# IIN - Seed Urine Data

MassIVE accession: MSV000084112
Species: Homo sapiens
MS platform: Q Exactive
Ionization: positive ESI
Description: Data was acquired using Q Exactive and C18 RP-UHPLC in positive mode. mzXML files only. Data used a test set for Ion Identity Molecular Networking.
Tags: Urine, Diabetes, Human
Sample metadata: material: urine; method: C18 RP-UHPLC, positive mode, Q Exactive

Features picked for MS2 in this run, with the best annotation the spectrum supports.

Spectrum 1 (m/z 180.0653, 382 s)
strong (>30%): 105.0334 [C7H5O+]
medium (5-30%): 56.9652 116.0017 116.9718 135.0075
weak (<5%): 97.9912
Call: Composition C9H10NO3+; not identified further. (p = 1.00)

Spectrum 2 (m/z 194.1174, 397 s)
strong (>30%): 135.0440 [C8H7O2+] 194.1174 [C11H16NO2+ precursor]
medium (5-30%): 58.0656 [C3H8N+] 116.9969 135.0079 170.9442
weak (<5%): 89.0596 91.9640 98.9863 107.0491 [C7H7O+] 111.9683 112.9666 129.9786 130.9773 149.0597 [C9H9O2+] 152.9332 152.9736 153.0656 170.9842
Call: Composition C11H16NO2+; not identified further. (p = 0.96)

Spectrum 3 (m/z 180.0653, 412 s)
strong (>30%): 105.0335 [C7H5O+]
medium (5-30%): 56.9652 116.0019 116.9718 139.9877
weak (<5%): 97.9913 135.0077
Call: Composition C9H10NO3+; not identified further. Likely class: Benzene and substituted derivatives. (p = 1.00)

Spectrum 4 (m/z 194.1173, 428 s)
strong (>30%): 135.0440 [C8H7O2+] 194.1174 [C11H16NO2+ precursor]
medium (5-30%): 58.0655 [C3H8N+] 112.9668 130.9772 170.9449
weak (<5%): 89.0597 91.9640 107.0487 [C7H7O+] 111.9681 116.9971 125.9640 135.0076 143.9745 152.9338 153.0654 155.9747
Call: Likely formula C11H15NO2 ([M+H]+, ion C11H16NO2+). (p = 0.95).
Chance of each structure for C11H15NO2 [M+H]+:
- Butyl 4-aminobenzoate, CCCCOC(=O)c1ccc(N)cc1, p=26%
- 1,3-Benzodioxolylbutanamine, CCC(N)Cc1ccc2c(c1)OCO2, p=3%
- CNC(C)Cc1cccc(C(=O)O)c1 (in silico), p=3%
- not listed, p=68%

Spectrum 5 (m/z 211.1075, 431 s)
strong (>30%): 211.1077 [C10H15N2O3+ precursor]
medium (5-30%): 70.0654 [C4H8N+] 86.0600 [C4H8NO+] 98.0598 [C5H8NO+] 119.9570 147.0251
weak (<5%): 56.0626 86.0964 [C5H12N+] 88.9522 105.0335 [C7H5O+] 114.0552 [C5H8NO2+] 133.0060 137.9346 149.0596 [C9H9O2+] 163.9871 168.9466 197.7651
Call: Likely formula C10H14N2O3 ([M+H]+, ion C10H15N2O3+). (p = 0.94).
Chance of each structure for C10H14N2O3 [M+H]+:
- Cyclic-Pro-hyp, O=C1C2CC(O)CN2C(=O)C2CCCN12, p=26%
- not listed, p=74%

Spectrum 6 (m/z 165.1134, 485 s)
strong (>30%): 83.0604 [C4H7N2+] 124.0868 [C6H10N3+] 148.0867 [C8H10N3+] 165.1138 [C8H13N4+ precursor]
medium (5-30%): 59.0608 [C2H7N2+] 107.0603 [C6H7N2+] 115.9641 120.0808 123.0917 [C7H11N2+] 125.0711 125.0822 [C5H9N4+] 142.9668
weak (<5%): 149.0815 [C7H9N4+]
Call: Composition C8H13N4+; not identified further. (p = 1.00)

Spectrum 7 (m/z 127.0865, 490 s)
strong (>30%): 59.0608 [C2H7N2+] 85.0396 [C3H5N2O+] 85.0760 [C4H9N2+] 127.0866 [C6H11N2O+ precursor]
medium (5-30%): 58.0656 [C3H8N+] 67.9352 68.0499 [C4H6N+] 69.0337 [C4H5O+] 82.0652 [C5H8N+] 84.0443 [C4H6NO+] 84.0808 [C5H10N+] 84.9599 86.0600 [C4H8NO+] 99.0916 [C5H11N2+] 108.0442 109.0758 [C6H9N2+] 110.0598 [C6H8NO+]
weak (<5%): 57.0453 [C2H5N2+] 60.0448 [C2H6NO+] 79.9233 81.0700 83.0854 84.0559 86.0960 87.0554 [C3H7N2O+] 100.0758 [C5H10NO+] 103.9560 108.0635 109.0285
Call: Composition C6H11N2O+; not identified further. (p = 1.00)

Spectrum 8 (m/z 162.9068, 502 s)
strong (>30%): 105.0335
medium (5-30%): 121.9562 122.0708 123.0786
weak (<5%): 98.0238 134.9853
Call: Not annotated.
